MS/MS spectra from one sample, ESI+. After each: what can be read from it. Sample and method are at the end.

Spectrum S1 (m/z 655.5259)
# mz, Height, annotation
106.0494, 209, C3H8NO3+
145.0605, 358, C5H9N2O3+
163.0734, 66, 
163.1473, 61, C12H19+
233.2246, 164, C17H29+
251.2367, 355, C17H31O+
252.2351, 58, 
280.2627, 296, C18H34NO+
308.2577, 1000, C19H34NO2+
309.2623, 224, 
326.2664, 299, C19H36NO3+
327.2773, 53, C22H35N2+
328.2780, 50, 
330.2617, 228, C18H36NO4+
337.1062, 165, 
338.1070, 188, 
355.2566, 83, C19H35N2O4+
357.2809, 144, 
358.2822, 74, 
395.2929, 182, 
413.3041, 392, 
431.3103, 109, C22H43N2O6+
432.3148, 93, 
550.4759, 147, 
551.4800, 90, C33H63N2O4+
637.5126, 418, C37H69N2O6+
638.5198, 170, C37H70N2O6+•
655.5261, 588, C37H71N2O7+ precursor
ID: Likely formula C37H70N2O7 ([M+H]+, ion C37H71N2O7+). Likely class: Carboxylic acids and derivatives. Estimated probability 0.95. Eluted at 9.4 min.
Chance of each structure for C37H70N2O7 [M+H]+: CC(C)CCCCCCCCCCCC(=O)OC(CCCCCCCCCCCC(C)C)CC(=O)NCC(=O)NC(CO)C(=O)O 0.49; NAGlySer 15:0/17:0, CCCCCCCCCCCCCCC(=O)OC(CCCCCCCC)CCCCCCCC(=O)NCC(=O)NC(CO)C(=O)O 0.05; not listed 0.46

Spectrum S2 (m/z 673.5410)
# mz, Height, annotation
117.0920, 39, 
147.1178, 42, 
149.1326, 42, C11H17+
215.1829, 51, 
245.1470, 77, 
279.2299, 44, C18H31O2+
283.2614, 130, C18H35O2+
297.2473, 39, 
309.2559, 250, C23H33+
310.2618, 71, 
337.2493, 120, 
338.2587, 73, 
355.2622, 1000, C24H35O2+
356.2660, 215, 
357.2748, 213, 
358.2784, 59, 
369.2271, 95, C20H33O6+
373.2737, 612, C24H37O3+
374.2757, 146, 
387.2392, 75, 
483.3990, 41, 
637.5140, 158, C42H69O4+
638.5317, 63, 
653.4984, 66, 
655.5295, 144, C42H71O5+
656.5359, 71, 
669.9235, 41, 
671.4802, 86, 
ID: Likely formula C42H72O6 ([M+H]+, ion C42H73O6+). Likely class: Steroids and steroid derivatives. Estimated probability 0.97. Eluted at 8.7 min.

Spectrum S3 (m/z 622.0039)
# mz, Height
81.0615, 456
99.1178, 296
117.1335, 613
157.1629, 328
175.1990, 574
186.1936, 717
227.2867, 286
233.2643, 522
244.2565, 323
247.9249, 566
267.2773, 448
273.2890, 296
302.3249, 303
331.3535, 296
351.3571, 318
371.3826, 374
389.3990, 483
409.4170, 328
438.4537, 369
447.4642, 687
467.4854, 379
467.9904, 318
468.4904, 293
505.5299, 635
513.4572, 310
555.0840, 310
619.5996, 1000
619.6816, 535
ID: No confident match or formula. Eluted at 9.6 min.

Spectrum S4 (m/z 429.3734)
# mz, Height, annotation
83.0856, 17, 
85.1013, 13, 
109.1013, 14, 
136.0894, 14, 
139.0757, 15, 
145.1004, 14, 
149.0967, 62, C10H13O+
159.1165, 17, 
163.1115, 58, C11H15O+
164.0830, 52, 
165.0906, 531, C10H13O2+
166.0960, 55, 
175.1116, 15, 
176.1174, 14, 
177.0903, 53, C11H13O2+
191.1066, 54, C12H15O2+
201.1280, 13, 
205.1209, 81, C13H17O2+
215.1422, 20, 
219.1397, 50, 
233.1530, 24, C15H21O2+
289.2153, 17, 
303.2301, 15, 
317.2509, 17, 
401.3371, 16, 
411.3628, 24, C29H47O+
427.3016, 44, 
429.3735, 1000, C29H49O2+ precursor
ID: The ion is C29H49O2+. Estimated probability 0.99. Eluted at 9.7 min.
Chance of each structure: Cc1c(C)c2c(c(C)c1O)C=CC(C)(CCCC(C)CCCC(C)CCCC(C)C)O2 as [M+H]+ 0.12; Tocopherylquinone, CC1=C(C)C(=O)C(CCC(C)(O)CCCC(C)CCCC(C)CCCC(C)C)=C(C)C1=O as [M+H-H2O]+ 0.09; Cc1c(C)c2c(c(C)c1O)CCC(C)(CCCC(C)CCCC(C)CCCC(C)(C)O)O2 as [M+H-H2O]+ 0.04; 13-hydroxy-alpha-tocopherol, Cc1c(C)c2c(c(C)c1O)CCC(C)(CCCC(C)CCCC(C)CCCC(C)CO)O2 as [M+H-H2O]+ 0.03; not listed 0.72

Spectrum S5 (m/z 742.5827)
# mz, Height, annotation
87.0419, 74, 
117.0912, 120, C6H13O2+
166.1233, 44, C10H16NO+
233.1756, 44, C12H25O4+
233.2264, 45, C17H29+
246.2310, 47, 
250.2524, 192, C17H32N+
262.2524, 1000, C18H32N+
263.2517, 143, 
280.2595, 161, 
300.2902, 69, C18H38NO2+
337.1015, 44, 
409.2650, 41, 
505.3254, 40, 
532.5095, 51, C35H66NO2+
544.5091, 80, C36H66NO2+
545.5087, 97, C40H65+
546.5164, 78, 
562.5191, 442, C36H68NO3+
563.5219, 158, 
580.5215, 42, 
679.4549, 48, 
724.5711, 473, C42H78NO8+
725.5722, 281, 
726.5778, 60, 
739.5666, 47, 
740.5615, 154, 
742.5918, 71, 
ID: Likely formula C42H79NO9 ([M+H]+, ion C42H80NO9+). Likely class: Sphingolipids. Estimated probability 0.97. Eluted at 9.1 min.

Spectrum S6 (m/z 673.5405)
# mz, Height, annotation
125.0959, 130, C8H13O+
145.1019, 99, C11H13+
147.1168, 112, C11H15+
171.1088, 90, 
213.1642, 106, C16H21+
215.1781, 112, C16H23+
227.1283, 93, C12H19O4+
245.1503, 124, 
263.2364, 87, C18H31O+
279.2289, 145, 
283.2634, 95, C18H35O2+
309.2562, 460, C23H33+
319.2402, 172, C24H31+
337.2555, 328, 
355.2626, 1000, C24H35O2+
356.2656, 270, 
357.2780, 358, C24H37O2+
358.2803, 109, 
365.1355, 135, 
373.2734, 659, C24H37O3+
374.2724, 128, 
387.2394, 136, 
637.5246, 120, 
653.5003, 84, 
655.5289, 208, C42H71O5+
656.5317, 94, 
670.4600, 105, 
671.4984, 160, 
ID: Likely formula C42H72O6 ([M+H]+, ion C42H73O6+). Likely class: Steroids and steroid derivatives. Estimated probability 0.93. Eluted at 8.6 min.

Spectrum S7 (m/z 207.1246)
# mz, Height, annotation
83.0628, 66, 
112.0310, 28, 
124.0873, 119, C6H10N3+
125.0749, 28, 
148.0867, 371, C8H10N3+
149.0696, 24, 
149.0890, 30, 
165.0768, 28, C7H9N4O+
165.1138, 679, C8H13N4+
166.0979, 141, C8H12N3O+
167.0983, 52, 
207.1243, 1000, C10H15N4O+ precursor
ID: Likely formula C10H14N4O ([M+H]+, ion C10H15N4O+). Estimated probability 0.80. Eluted at 8.7 min.

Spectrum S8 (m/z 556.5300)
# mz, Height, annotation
95.0871, 41, 
142.1266, 33, 
151.0752, 42, C9H11O2+
251.0005, 33, 
252.2672, 165, C17H34N+
268.2636, 74, C17H34NO+
270.2787, 207, C17H36NO+
284.2940, 146, C18H38NO+
285.2975, 32, 
288.2873, 52, C17H38NO2+
289.2920, 31, 
299.2588, 104, C18H35O3+
312.2912, 41, 
328.2007, 32, 
415.3586, 47, 
502.4980, 34, C34H64NO+
520.5085, 170, C34H66NO2+
521.5156, 121, 
522.5019, 42, 
537.5063, 42, 
538.5157, 513, C34H68NO3+
539.5221, 171, 
540.5299, 56, 
553.3829, 34, 
553.5459, 29, 
554.3678, 32, 
554.4352, 66, 
556.5315, 1000, C34H70NO4+ precursor
ID: Likely formula C34H69NO4 ([M+H]+, ion C34H70NO4+). Likely class: Sphingolipids. Estimated probability 0.94. Eluted at 9.4 min.

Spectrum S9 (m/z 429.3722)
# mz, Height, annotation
135.0802, 27, C9H11O+
137.0934, 16, 
149.0932, 22, 
151.0709, 25, 
163.1124, 125, C11H15O+
165.0904, 543, C10H13O2+
166.0939, 49, 
167.0712, 68, 
175.1137, 25, 
176.0841, 20, 
177.0908, 38, C11H13O2+
178.0996, 17, 
179.0695, 16, 
179.1063, 27, C11H15O2+
185.0963, 16, 
186.1029, 27, 
191.1071, 19, 
205.1219, 93, C13H17O2+
207.1034, 20, 
219.1365, 34, C14H19O2+
233.1530, 22, C15H21O2+
247.1633, 22, 
289.2186, 24, 
303.2332, 22, 
373.3119, 18, 
427.3051, 105, 
427.3952, 16, 
429.3734, 1000, C29H49O2+ precursor
ID: The ion is C29H49O2+. Likely class: Prenol lipids. Estimated probability 0.96. Eluted at 9.2 min.
Chance of each structure for C29H48O2 [M+H]+: C=C(C)CCCC(C)CCCC(C)CCCC1(C)CCc2c(C)c(O)c(C)c(C)c2O1 0.30; C=C(C)C(CCC(C)CCCC(C)C)CCC1(C)CCc2c(C)c(O)c(C)c(C)c2O1 0.03; not listed 0.67

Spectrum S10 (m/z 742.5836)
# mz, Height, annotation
101.0948, 27, 
117.0922, 31, 
133.1012, 34, 
163.1503, 31, 
175.1323, 31, 
206.1434, 41, 
233.1732, 35, 
233.2289, 42, 
245.2246, 58, C18H29+
250.2522, 169, C17H32N+
262.2525, 1000, C18H32N+
263.2546, 192, 
280.2637, 168, C18H34NO+
281.2669, 37, 
300.2895, 53, C18H38NO2+
532.4926, 34, 
544.5096, 252, C36H66NO2+
545.5175, 101, C36H67NO2+•
546.5251, 41, C36H68NO2+
562.5187, 506, C36H68NO3+
563.5231, 195, 
564.5223, 35, 
580.5308, 53, C36H70NO4+
724.4622, 27, 
724.5710, 504, C42H78NO8+
725.5726, 330, 
726.5817, 113, 
739.5669, 31, 
ID: Likely formula C42H79NO9 ([M+H]+, ion C42H80NO9+). Likely class: Sphingolipids. Estimated probability 0.99. Eluted at 9.1 min.

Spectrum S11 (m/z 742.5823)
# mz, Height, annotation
99.0763, 43, 
117.0896, 77, 
119.0837, 26, 
137.1116, 28, 
137.1296, 41, 
157.1244, 29, 
175.1336, 84, C9H19O3+
195.1494, 26, 
245.2236, 27, 
250.2500, 136, 
262.2521, 1000, C18H32N+
263.2570, 226, 
264.2567, 28, 
280.2656, 85, 
349.2587, 40, 
532.5051, 51, C35H66NO2+
544.5111, 88, C36H66NO2+
545.5139, 48, C33H69O5+
546.5259, 28, 
562.5183, 269, C36H68NO3+
563.5276, 137, 
580.5233, 33, 
724.4706, 33, 
724.5704, 389, C42H78NO8+
725.5818, 192, C42H79NO8+•
726.5748, 41, 
739.5248, 27, 
739.5791, 28, 
ID: Likely formula C42H79NO9 ([M+H]+, ion C42H80NO9+). Estimated probability 0.98. Eluted at 9.1 min.

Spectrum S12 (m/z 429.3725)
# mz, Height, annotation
85.0995, 22, 
119.0866, 23, 
135.0813, 17, 
137.0952, 31, C9H13O+
149.0928, 41, 
163.1097, 94, 
165.0597, 18, 
165.0909, 569, C10H13O2+
166.0953, 59, 
177.0916, 47, C11H13O2+
177.1173, 18, 
187.1114, 18, 
191.1060, 70, C12H15O2+
191.1411, 17, 
201.1237, 22, 
202.1343, 23, 
203.1073, 30, C13H15O2+
205.1219, 68, C13H17O2+
219.1373, 67, C14H19O2+
247.1703, 22, 
275.1986, 17, 
289.1899, 19, 
317.2452, 20, 
359.2998, 17, 
401.3401, 15, 
427.3051, 121, 
427.3528, 45, 
429.3730, 1000, C29H49O2+ precursor
ID: The ion is C29H49O2+. Likely class: Prenol lipids. Estimated probability 0.98. Eluted at 9.1 min.
Chance of each structure for C29H48O2 [M+H]+: Cc1c(C)c2c(c(C)c1O)CCC(C)(C=CCC(C)CCCC(C)CCCC(C)C)O2 0.26; not listed 0.74

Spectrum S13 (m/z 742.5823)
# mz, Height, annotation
81.0323, 38, 
87.0435, 51, C4H7O2+
95.0837, 38, 
117.0877, 63, 
175.1325, 72, C9H19O3+
233.1904, 52, C16H25O+
233.2212, 78, 
250.2524, 183, C17H32N+
251.2549, 51, 
262.2532, 1000, C18H32N+
263.2564, 191, 
264.2614, 48, 
280.2624, 145, C18H34NO+
300.2888, 70, C18H38NO2+
398.3513, 40, 
496.3379, 36, 
532.5068, 57, C35H66NO2+
544.5088, 194, C36H66NO2+
545.5147, 76, 
562.5204, 432, C36H68NO3+
563.5294, 155, 
564.5247, 35, 
580.5286, 59, C36H70NO4+
724.5740, 565, C42H78NO8+
725.5813, 113, C42H79NO8+•
726.5767, 66, 
740.5904, 58, 
742.5799, 62, C42H80NO9+ precursor
ID: Likely formula C42H79NO9 ([M+H]+, ion C42H80NO9+). Likely class: Sphingolipids. Estimated probability 0.98. Eluted at 9.0 min.

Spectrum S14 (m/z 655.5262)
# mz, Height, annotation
81.0695, 110, C6H9+
106.0492, 228, C3H8NO3+
121.0994, 126, 
135.1167, 199, C10H15+
145.0590, 327, 
163.0708, 99, C5H11N2O4+
233.2257, 118, C17H29+
247.1702, 80, C16H23O2+
251.2349, 512, C17H31O+
280.2628, 329, C18H34NO+
281.2665, 200, 
283.2617, 78, C18H35O2+
308.2567, 1000, C19H34NO2+
309.2633, 196, 
326.2666, 391, C19H36NO3+
330.2632, 94, C18H36NO4+
331.2681, 88, 
337.1033, 384, 
338.1087, 308, 
339.1086, 107, 
357.2827, 372, 
395.2909, 419, C22H39N2O4+
413.2978, 337, C22H41N2O5+
431.3069, 112, 
637.5155, 353, C37H69N2O6+
638.5212, 92, 
652.5060, 91, 
655.5216, 561, C37H71N2O7+ precursor
ID: Likely formula C37H70N2O7 ([M+H]+, ion C37H71N2O7+). Likely class: Carboxylic acids and derivatives. Estimated probability 0.99. Eluted at 9.4 min.
Chance of each structure for C37H70N2O7 [M+H]+: CC(C)CCCCCCCCCCCC(=O)OC(CCCCCCCCCCCC(C)C)CC(=O)NCC(=O)NC(CO)C(=O)O 0.44; NAGlySer 15:0/17:0, CCCCCCCCCCCCCCC(=O)OC(CCCCCCCC)CCCCCCCC(=O)NCC(=O)NC(CO)C(=O)O 0.09; CCCC(C)CCCCCCCCCC(CC(=O)NCC(=O)NC(CO)C(=O)O)OC(=O)CCCCCCCCCCCC(C)C 0.04; not listed 0.43

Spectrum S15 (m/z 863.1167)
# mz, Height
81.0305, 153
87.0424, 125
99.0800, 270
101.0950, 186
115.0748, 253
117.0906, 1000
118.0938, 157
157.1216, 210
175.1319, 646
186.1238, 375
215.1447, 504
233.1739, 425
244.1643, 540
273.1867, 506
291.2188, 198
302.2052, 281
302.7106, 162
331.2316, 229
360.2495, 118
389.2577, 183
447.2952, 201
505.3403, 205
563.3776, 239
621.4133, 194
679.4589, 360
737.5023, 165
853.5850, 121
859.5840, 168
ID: Not annotated. Eluted at 9.1 min.

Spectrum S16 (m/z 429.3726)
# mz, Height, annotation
81.0680, 10, 
85.1003, 15, 
97.1005, 11, 
137.0975, 22, 
145.1013, 12, 
149.0957, 40, C10H13O+
159.1162, 15, 
163.1116, 83, C11H15O+
164.1134, 10, 
165.0907, 395, C10H13O2+
166.0935, 43, 
175.1116, 21, C12H15O+
177.0903, 45, C11H13O2+
178.0935, 12, 
187.1107, 17, C13H15O+
189.1270, 11, 
191.1074, 40, C12H15O2+
201.1286, 11, 
205.1217, 54, C13H17O2+
219.1355, 44, 
233.1540, 13, 
234.1543, 10, 
275.2016, 11, 
303.2312, 12, 
401.3377, 12, 
411.3644, 13, 
427.3059, 35, 
429.3732, 1000, C29H49O2+ precursor
ID: The ion is C29H49O2+. Likely class: Prenol lipids. Estimated probability 0.99. Eluted at 9.1 min.

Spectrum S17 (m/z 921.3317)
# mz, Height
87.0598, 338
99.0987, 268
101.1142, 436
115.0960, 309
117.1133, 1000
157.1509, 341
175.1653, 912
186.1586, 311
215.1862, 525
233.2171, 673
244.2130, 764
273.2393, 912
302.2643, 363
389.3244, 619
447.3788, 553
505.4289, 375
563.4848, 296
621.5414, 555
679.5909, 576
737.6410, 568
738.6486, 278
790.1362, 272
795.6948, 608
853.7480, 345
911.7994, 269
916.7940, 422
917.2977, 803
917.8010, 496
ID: Unknown. Eluted at 9.5 min.

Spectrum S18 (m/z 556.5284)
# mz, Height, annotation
81.0702, 113, C6H9+
83.0843, 48, 
87.0462, 70, 
95.0847, 85, C7H11+
163.1431, 56, 
240.2688, 71, C16H34N+
252.2688, 182, C17H34N+
253.2735, 55, 
254.2794, 45, 
266.2820, 59, C18H36N+
268.2576, 55, 
270.2795, 410, C17H36NO+
271.2763, 58, 
275.1612, 54, 
284.2970, 54, 
288.2968, 52, 
312.2942, 109, 
407.1206, 42, 
502.4985, 43, C34H64NO+
509.3935, 70, 
520.5073, 172, C34H66NO2+
536.5093, 63, 
538.5179, 673, C34H68NO3+
539.5180, 299, 
553.3500, 40, 
554.3913, 40, 
554.4327, 83, 
556.5270, 1000, C34H70NO4+ precursor
ID: Likely formula C34H69NO4 ([M+H]+, ion C34H70NO4+). Likely class: Sphingolipids. Estimated probability 0.94. Eluted at 9.3 min.

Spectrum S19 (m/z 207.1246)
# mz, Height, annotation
83.0602, 61, C4H7N2+
124.0860, 89, C6H10N3+
125.0713, 75, C6H9N2O+
133.9704, 45, 
148.0653, 31, 
148.0873, 199, C8H10N3+
149.0911, 61, 
150.0644, 30, 
163.0962, 45, 
165.1132, 763, C8H13N4+
166.0989, 171, 
207.1237, 1000, C10H15N4O+ precursor
ID: Likely formula C10H14N4O ([M+H]+, ion C10H15N4O+). Estimated probability 0.79. Eluted at 8.6 min.

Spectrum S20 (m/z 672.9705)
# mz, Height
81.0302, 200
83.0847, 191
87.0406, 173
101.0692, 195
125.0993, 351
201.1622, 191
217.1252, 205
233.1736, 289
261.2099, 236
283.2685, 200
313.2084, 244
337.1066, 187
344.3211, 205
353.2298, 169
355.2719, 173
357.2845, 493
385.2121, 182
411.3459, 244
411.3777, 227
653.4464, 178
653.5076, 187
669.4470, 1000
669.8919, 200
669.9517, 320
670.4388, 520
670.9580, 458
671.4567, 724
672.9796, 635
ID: No confident match or formula. Eluted at 8.8 min.

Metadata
Species: Homo sapiens
Mass spectrometer: maXis
Material: feces
Project: Danone fermentation study
